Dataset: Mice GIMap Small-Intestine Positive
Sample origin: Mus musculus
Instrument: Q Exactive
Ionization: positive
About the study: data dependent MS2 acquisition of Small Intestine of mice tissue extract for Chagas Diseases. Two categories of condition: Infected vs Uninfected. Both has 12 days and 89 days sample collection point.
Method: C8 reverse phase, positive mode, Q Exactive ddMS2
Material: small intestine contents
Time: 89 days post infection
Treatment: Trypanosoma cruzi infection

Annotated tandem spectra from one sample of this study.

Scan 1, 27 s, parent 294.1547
60.0447 (0.05) C2H6NO+
69.0336 (0.07) C4H5O+
70.0652 (0.04)
81.0336 (0.03)
84.0444 (0.13) C4H6NO+
84.0808 (0.10) C5H10N+
85.0285 (0.07) C4H5O2+
86.0964 (0.35) C5H12N+
87.0315 (0.10)
88.0393 (0.27) C3H6NO2+
97.0285 (0.09) C5H5O2+ (C7H19NO5 lost)
98.0965 (0.07) C6H12N+ (C6H12O7 lost)
99.0441 (0.03)
103.0542 (0.03)
104.0528 (0.03)
112.0393 (0.07) C5H6NO2+ (C7H18O5 lost)
120.0808 (0.65) C8H10N+ (C4H14O7 lost)
127.0390 (0.07) C6H7O3+ (C6H17NO4 lost)
128.1070 (0.06) C7H14NO+ (C5H10O6 lost)
130.0499 (0.21) C5H8NO3+ (C7H16O4 lost)
132.1020 (0.14) C6H14NO2+ (C6H10O5 lost)
143.0577 (0.06)
144.1019 (0.10) C7H14NO2+ (C5H10O5 lost)
147.0764 (0.23)
150.0584 (0.06)
161.0681 (0.07)
163.0263 (0.04)
210.1123 (0.04) C11H16NO3+ (CH8O4 lost)
212.1281 (0.12) C11H18NO3+ (CH6O4 lost)
230.1387 (0.41) C11H20NO4+ (CH2O2 + H2O lost)
234.0611 (0.10)
248.1169 (0.06)
248.1491 (0.09) C11H22NO5+ (CH2O2 lost)
258.1336 (0.36) C12H20NO5+ (2 H2O lost)
276.1442 (1.00) C12H22NO6+ (H2O lost)
277.1178 (0.04)
ID: Ion C12H24NO7+, likely [M+H]+ of C12H23NO7; structure open. Class: Carboxylic acids and derivatives.
Possible structures for C12H23NO7 [M+H]+ (probability): CC(C)CC(NC(C=O)C(O)C(O)C(O)CO)C(=O)O, p=7%; CC(C)CC(NCC(=O)C(O)C(O)C(O)CO)C(=O)O, p=6%; something else, p=87%

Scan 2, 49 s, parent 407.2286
56.0498 (0.02)
60.0447 (0.03)
70.0652 (1.00) C4H8N+
72.0809 (0.04) C4H10N+
74.0601 (0.02)
83.0603 (0.03)
84.0444 (0.06) C4H6NO+
84.0807 (0.04)
86.0964 (0.16) C5H12N+
98.0601 (0.38) C5H8NO+
102.0552 (0.02)
110.0711 (0.04)
116.0706 (0.13) C5H10NO2+
118.0651 (0.01)
126.0549 (0.18) C6H8NO2+
130.0651 (0.05) C9H8N+
130.0860 (0.01)
132.1015 (0.04)
136.0758 (0.04)
146.0601 (0.04) C9H8NO+
159.0912 (0.04) C10H11N2+
167.1179 (0.04)
170.0596 (0.03)
173.1286 (0.03)
181.0973 (0.02)
182.0813 (0.02)
188.0708 (0.07) C11H10NO2+
195.1127 (0.08) C10H15N2O2+
201.1236 (0.02)
203.1393 (0.04)
205.0971 (0.03)
213.1233 (0.42) C10H17N2O3+ (C10H14N2O2 lost)
260.0998 (0.02)
310.1760 (0.17) C15H24N3O4+ (C5H7NO lost)
389.1866 (0.02)
407.2293 (0.43) C20H31N4O5+ (precursor)
ID: Ion C20H31N4O5+, likely [M+H]+ of C20H30N4O5; structure open.
Possible structures for C20H30N4O5 [M+H]+ (probability): O=C(O)C1CCCN1C(=O)C1CCCN1C(=O)C1CCCN1C(=O)C1CCCN1 (in silico), p=22%; O=C(OC(=O)C1CCCN1C(=O)C1CCCN1)C1CCCN1C(=O)C1CCCN1, p=3%; something else, p=75%

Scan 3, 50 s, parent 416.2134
55.0545 (0.02)
60.0446 (0.08) C2H6NO+
69.0700 (0.03)
70.0652 (1.00) C4H8N+
72.0808 (0.28) C4H10N+
84.0444 (0.05) C4H6NO+
84.0808 (0.17) C5H10N+
86.0964 (0.38) C5H12N+
87.0553 (0.02)
110.0715 (0.03)
115.0502 (0.03)
116.0705 (0.06) C5H10NO2+
117.0657 (0.03)
127.0865 (0.11) C6H11N2O+
129.1022 (0.16) C6H13N2O+
130.0499 (0.04) C5H8NO3+
130.0650 (0.02)
130.0863 (0.08) C6H12NO2+
143.1175 (0.03)
145.0609 (0.05) C5H9N2O3+
147.0764 (0.04) C5H11N2O3+
147.1128 (0.09) C6H15N2O2+
155.0814 (0.06) C7H11N2O2+
169.1334 (0.03)
185.1646 (0.03)
187.1077 (0.02)
202.0819 (0.03)
204.0976 (0.04) C7H14N3O4+
215.1391 (0.41) C10H19N2O3+
246.1450 (0.03)
260.1969 (0.03)
272.1606 (0.09) C12H22N3O4+ (C5H8N2O3 lost)
299.1343 (0.02)
370.2072 (0.02)
398.2069 (0.03)
416.2160 (0.07) C17H30N5O7+ (precursor)
ID: Ion C17H30N5O7+, likely [M+H]+ of C17H29N5O7; structure open. Class: Polypeptides.
Possible structures for C17H29N5O7 [M+H]+ (probability): CC(C)C(NC(=O)C1CCCN1C(=O)CNC(=O)CNC(=O)C(N)CO)C(=O)O (in silico), p=17%; CC(C)C(NC(=O)C1CCCN1C(=O)CNC(=O)C(CO)NC(=O)CN)C(=O)O (in silico), p=5%; something else, p=78%

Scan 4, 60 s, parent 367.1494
60.0446 (0.16)
69.0336 (0.08)
70.0652 (0.32)
72.0808 (0.11)
84.0443 (0.10)
84.0808 (0.13)
85.0284 (0.15) C4H5O2+
86.0964 (0.27)
97.0286 (0.07)
110.0713 (0.17)
118.0650 (0.31) C8H8N+
120.0808 (0.22)
129.0699 (0.07) C10H9+
130.0651 (0.47) C9H8N+
132.0808 (0.28) C9H10N+
144.0806 (0.60) C10H10N+
146.0600 (0.97) C9H8NO+
156.0807 (0.54) C11H10N+
168.0807 (0.25) C12H10N+ (C5H13NO7 lost)
170.0601 (0.24) C11H8NO+ (C6H15NO6 lost)
182.0599 (0.06) C12H8NO+ (C5H15NO6 lost)
183.0917 (0.22) C12H11N2+ (C5H12O7 lost)
184.0754 (0.07) C12H10NO+ (C5H13NO6 lost)
188.0706 (0.84) C11H10NO2+ (C6H13NO5 lost)
202.0862 (0.15) C12H12NO2+ (C5H11NO5 lost)
218.0660 (0.12) C8H12NO6+ (C9H11NO lost)
229.0971 (1.00) C13H13N2O2+ (C4H10O5 lost)
230.0807 (0.09) C13H12NO3+ (C4H11NO4 lost)
258.1126 (0.18) C15H16NO3+ (C2H7NO4 lost)
271.1051 (0.07)
276.1230 (0.22) C15H18NO4+ (C2H5NO3 lost)
303.1331 (0.09) C16H19N2O4+ (CH2O2 + H2O lost)
331.1287 (0.25)
332.1125 (0.42) C17H18NO6+ (H2O + NH3 lost)
349.1390 (0.98)
367.1514 (0.13) C17H23N2O7+ (precursor)
ID: Formula C17H22N2O7, ion [M+H]+. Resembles 1-beta-D-Glucopyranosyl-L-tryptophan (NC(Cc1cn(C2OC(CO)C(O)C(O)C2O)c2ccccc12)C(=O)O) but not peak for peak; possibly an isomer. Belongs to Nucleosides, nucleotides, and analogues / Nucleoside and nucleotide analogues.

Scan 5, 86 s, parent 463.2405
56.0498 (0.11) C3H6N+
58.0654 (0.03)
60.0446 (0.06) C2H6NO+
70.0652 (0.11) C4H8N+
72.0808 (0.07) C4H10N+
74.0600 (0.43) C3H8NO+
84.0443 (0.26) C4H6NO+
84.0808 (0.03)
85.0284 (0.03)
86.0964 (1.00) C5H12N+
88.0393 (0.02)
101.0710 (0.14) C4H9N2O+
102.0550 (0.20) C4H8NO2+
110.0712 (0.03)
112.0757 (0.07) C6H10NO+
120.0655 (0.08) C4H10NO3+
129.0659 (0.02)
130.0499 (0.04)
132.1019 (0.03)
140.0706 (0.33) C7H10NO2+
141.0656 (0.04) C6H9N2O2+
158.0809 (0.04) C7H12NO3+
159.0764 (0.04)
168.0655 (0.11) C8H10NO3+
185.0917 (0.10) C8H13N2O3+
197.1286 (0.03)
203.1026 (0.53) C8H15N2O4+
215.1389 (0.17) C10H19N2O3+
217.0816 (0.03)
231.0974 (0.75) C9H15N2O5+
233.1494 (0.42) C10H21N2O4+
247.1290 (0.03)
326.1715 (0.03)
344.1812 (0.19) C15H26N3O6+ (C4H9NO3 lost)
445.2329 (0.07)
463.2380 (0.03) C19H35N4O9+ (precursor)
ID: Ion C19H35N4O9+, likely [M+H]+ of C19H34N4O9; structure open. Class: Polypeptides.
Possible structures for C19H34N4O9 [M+H]+ (probability): CC(C)CC(NC(=O)C(CCC(=O)O)NC(=O)C(N)C(C)O)C(=O)NC(C(=O)O)C(C)O (in silico), p=8%; CCC(C)C(NC(=O)C(CCC(=O)O)NC(=O)C(N)C(C)O)C(=O)NC(C(=O)O)C(C)O (in silico), p=4%; something else, p=88%

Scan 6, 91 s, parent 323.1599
56.0497 (0.02)
59.0494 (0.02)
60.0447 (0.01)
70.0652 (0.07) C4H8N+
72.0808 (0.05) C4H10N+
74.0601 (0.02)
84.0444 (0.05) C4H6NO+
84.0807 (0.05) C5H10N+
86.0964 (0.07) C5H12N+
97.0283 (0.01)
102.0549 (0.01)
110.0712 (0.02)
117.0699 (0.03)
129.1023 (0.03)
132.0811 (0.02)
132.1018 (0.01)
143.0727 (0.02)
144.0807 (1.00) C10H10N+ (C6H13NO5 lost)
145.0283 (0.01)
156.0806 (0.05) C11H10N+ (C5H13NO5 lost)
158.0964 (0.01)
168.0814 (0.02)
174.0762 (0.05) C7H12NO4+ (C9H11NO lost)
177.0550 (0.03)
185.1074 (0.14) C12H13N2+ (C4H10O5 lost)
186.0920 (0.01)
258.1130 (0.01)
276.1230 (0.07) C15H18NO4+ (CH5NO lost)
287.1387 (0.02)
288.1230 (0.06) C16H18NO4+ (H2O + NH3 lost)
305.1494 (0.24) C16H21N2O4+ (H2O lost)
323.1604 (0.12) C16H23N2O5+ (precursor)
ID: Ion C16H23N2O5+, likely [M+H]+ of C16H22N2O5; structure open.
Possible structures for C16H22N2O5 [M+H]+ (probability): OCC1OC(O)C(NCCc2c[nH]c3ccccc23)C(O)C1O (in silico), p=7%; NCCc1cn(C2OC(CO)C(O)C(O)C2O)c2ccccc12, p=6%; OCC1OC(NCCc2c[nH]c3ccccc23)C(O)C(O)C1O (in silico), p=3%; something else, p=84%

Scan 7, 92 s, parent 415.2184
56.0497 (0.01)
69.0700 (0.02)
70.0652 (1.00) C4H8N+
71.0685 (0.02)
72.0808 (0.08) C4H10N+
84.0443 (0.06) C4H6NO+
84.0807 (0.03)
86.0964 (0.35) C5H12N+
102.0549 (0.02)
110.0714 (0.03)
116.0705 (0.04) C5H10NO2+
127.0865 (0.31) C6H11N2O+
143.1178 (0.01)
148.0603 (0.01)
155.0814 (0.21) C7H11N2O2+
171.1128 (0.02)
173.0917 (0.02)
181.0971 (0.02)
183.1133 (0.01)
183.1492 (0.02)
184.0457 (0.02)
187.1077 (0.25) C8H15N2O3+
189.1232 (0.05) C8H17N2O3+
199.1083 (0.01)
203.1021 (0.01)
209.0913 (0.02)
217.1182 (0.04) C9H17N2O4+ (C9H14N2O3 lost)
227.1024 (0.02)
240.1708 (0.04)
245.1118 (0.02)
254.0512 (0.02)
261.1448 (0.01)
268.1653 (0.09) C13H22N3O3+ (C5H9NO4 lost)
302.1352 (0.02)
314.0715 (0.02)
415.2184 (0.10) C18H31N4O7+ (precursor)
ID: Ion C18H31N4O7+, likely [M+H]+ of C18H30N4O7; structure open. Class: Polypeptides.

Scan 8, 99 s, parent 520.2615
56.0498 (0.13) C3H6N+
60.0446 (0.06) C2H6NO+
69.0449 (0.06) C3H5N2+
70.0652 (0.10) C4H8N+
72.0808 (0.08) C4H10N+
74.0600 (0.28) C3H8NO+
84.0443 (0.58) C4H6NO+
86.0600 (0.13) C4H8NO+
86.0964 (0.73) C5H12N+
87.0553 (0.07) C3H7N2O+
96.0443 (0.06) C5H6NO+
102.0549 (1.00) C4H8NO2+
112.0393 (0.06) C5H6NO2+
113.0708 (0.24) C5H9N2O+
120.0655 (0.11) C4H10NO3+
130.0498 (0.10) C5H8NO3+
131.0815 (0.15) C5H11N2O2+
141.0658 (0.69) C6H9N2O2+
155.0812 (0.03)
159.0762 (0.19) C6H11N2O3+
159.0912 (0.04) C10H11N2+
197.1285 (0.08) C10H17N2O2+
201.1235 (0.04) C9H17N2O3+
215.1389 (0.15) C10H19N2O3+
233.1495 (0.10) C10H21N2O4+
242.1122 (0.05)
243.1337 (0.09) C11H19N2O4+
270.1083 (0.42) C11H16N3O5+
288.1187 (0.44) C11H18N3O6+
326.1704 (0.05) C15H24N3O5+ (C6H14N2O5 lost)
344.1822 (0.04)
355.1960 (0.03)
373.2079 (0.10)
383.1917 (0.08)
401.2029 (0.18) C17H29N4O7+ (C4H9NO3 lost)
502.2506 (0.15) C21H36N5O9+ (H2O lost)
ID: Ion C21H38N5O10+, likely [M+H]+ of C21H37N5O10; structure open. Class: Polypeptides.
Possible structures for C21H37N5O10 [M+H]+ (probability): CC(C)CC(NC(=O)C(CCC(=O)O)NC(=O)C(NC(=O)CN)C(C)O)C(=O)NC(C(=O)O)C(C)O (in silico), p=14%; something else, p=86%

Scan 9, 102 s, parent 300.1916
56.0499 (0.01)
69.0700 (0.03)
70.0652 (1.00) C4H8N+
72.0808 (0.05) C4H10N+
84.0444 (0.04) C4H6NO+
84.0807 (0.02) C5H10N+
86.0964 (0.46) C5H12N+
98.0600 (0.01) C5H8NO+
102.0549 (0.01)
110.0712 (0.05)
113.0708 (0.01)
116.0706 (0.53) C5H10NO2+ (C9H16N2O2 lost)
132.1020 (0.03) C6H14NO2+ (C8H12N2O2 lost)
141.0662 (0.01)
141.1022 (0.11) C7H13N2O+ (C7H13NO3 lost)
143.1181 (0.02)
157.1335 (0.06)
169.0970 (0.10) C8H13N2O2+ (C6H13NO2 lost)
183.1494 (0.02) C10H19N2O+ (C4H7NO3 lost)
185.1286 (0.07)
187.1078 (0.22) C8H15N2O3+ (C6H11NO lost)
201.1239 (0.01)
211.1443 (0.03) C11H19N2O2+ (C3H7NO2 lost)
229.1548 (0.24) C11H21N2O3+ (C3H5NO lost)
254.1497 (0.01)
300.1917 (0.14) C14H26N3O4+ (precursor)
ID: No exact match. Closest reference: diprotin A, CCC(C)C(N)C(=O)N1CCCC1C(=O)NC(C(=O)O)C(C)CC ([M+H]+ 342.2387), shifted by -42.0470 (-C3H6). 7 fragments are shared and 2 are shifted. That gives C14H25N3O4 ([M+H]+). The link is tentative.

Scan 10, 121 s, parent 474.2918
56.0497 (0.05) C3H6N+
69.0699 (0.06) C5H9+
70.0652 (0.22) C4H8N+
72.0808 (0.13) C4H10N+
74.0600 (0.21) C3H8NO+
84.0443 (0.20) C4H6NO+
84.0807 (0.05) C5H10N+
86.0964 (1.00) C5H12N+
101.0709 (0.05) C4H9N2O+
102.0550 (0.02)
116.0705 (0.02)
119.0815 (0.03)
129.0659 (0.02)
129.1019 (0.02)
130.0499 (0.29) C5H8NO3+
130.0863 (0.02)
147.0763 (0.29) C5H11N2O3+
162.0549 (0.03)
170.0446 (0.09) C7H8NO4+
173.1284 (0.02)
199.1804 (0.14) C11H23N2O+
201.1233 (0.02)
203.1024 (0.06) C8H15N2O4+
213.0869 (0.03)
215.1388 (0.04)
217.1181 (0.02)
227.1753 (0.09) C12H23N2O2+
229.1181 (0.02)
230.1132 (0.05) C9H16N3O4+
231.0973 (0.04) C9H15N2O5+
248.1239 (0.61) C9H18N3O5+
328.2229 (0.07) C16H30N3O4+ (C5H10N2O3 lost)
343.1972 (0.02)
345.1302 (0.06)
456.2839 (0.06)
474.2959 (0.11) C21H40N5O7+ (precursor)
ID: Ion C21H40N5O7+, likely [M+H]+ of C21H39N5O7; structure open.
Possible structures for C21H39N5O7 [M+H]+ (probability): CCC(C)C(N)C(=O)NC(C(=O)NC(C(=O)NC(CCC(N)=O)C(=O)O)C(C)O)C(C)CC (in silico), p=7%; CCC(C)C(NC(=O)C(N)CC(C)C)C(=O)NC(C(=O)NC(CCC(N)=O)C(=O)O)C(C)O (in silico), p=3%; CCC(C)C(N)C(=O)NC(CC(C)C)C(=O)NC(C(=O)NC(CCC(N)=O)C(=O)O)C(C)O (in silico), p=3%; something else, p=87%

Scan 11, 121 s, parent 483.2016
56.0498 (0.03)
61.0109 (0.01)
70.0652 (0.18) C4H8N+
72.0809 (0.01)
74.0601 (0.01)
83.0604 (0.05) C4H7N2+
84.0444 (0.01)
84.0808 (0.01)
93.0448 (0.04) C5H5N2+
98.0600 (0.01)
104.0529 (0.03)
110.0713 (1.00) C5H8N3+
120.0807 (0.03)
173.0921 (0.08) C7H13N2O3+
235.1204 (0.02)
274.1295 (0.01)
292.1413 (0.01)
310.1509 (0.03)
311.1172 (0.20) C13H19N4O3S+ (C7H12N2O3 lost)
483.2011 (0.15) C20H31N6O6S+ (precursor)
ID: Ion C20H31N6O6S+, likely [M+H]+ of C20H30N6O6S; structure open. Class: Carboxylic acids and derivatives.
Possible structures for C20H30N6O6S [M+H]+ (probability): CSCCC(NC(C)=O)C(=O)NC(Cc1cnc[nH]1)C(=O)N1CCCC1C(=O)NCC(=O)O (in silico), p=23%; something else, p=77%

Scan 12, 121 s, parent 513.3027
56.0497 (0.02)
70.0652 (0.41) C4H8N+
72.0809 (0.02)
84.0443 (0.02)
84.0807 (0.46) C5H10N+
86.0599 (0.02)
86.0963 (0.02)
101.1073 (0.01)
110.0712 (0.07) C5H8N3+
114.0549 (0.03)
129.1022 (1.00) C6H13N2O+
136.0756 (0.01)
139.0864 (0.02)
141.1022 (0.03)
153.0659 (0.03)
169.0971 (0.04) C8H13N2O2+
186.1237 (0.47) C8H16N3O2+
215.1389 (0.12) C10H19N2O3+
281.1606 (0.06) C13H21N4O3+
299.1711 (0.12) C13H23N4O4+
396.2241 (0.01)
513.3040 (0.25) C23H41N6O7+ (precursor)
ID: Ion formula C23H41N6O7+; adduct and structure open. This ion alone may not settle the call.
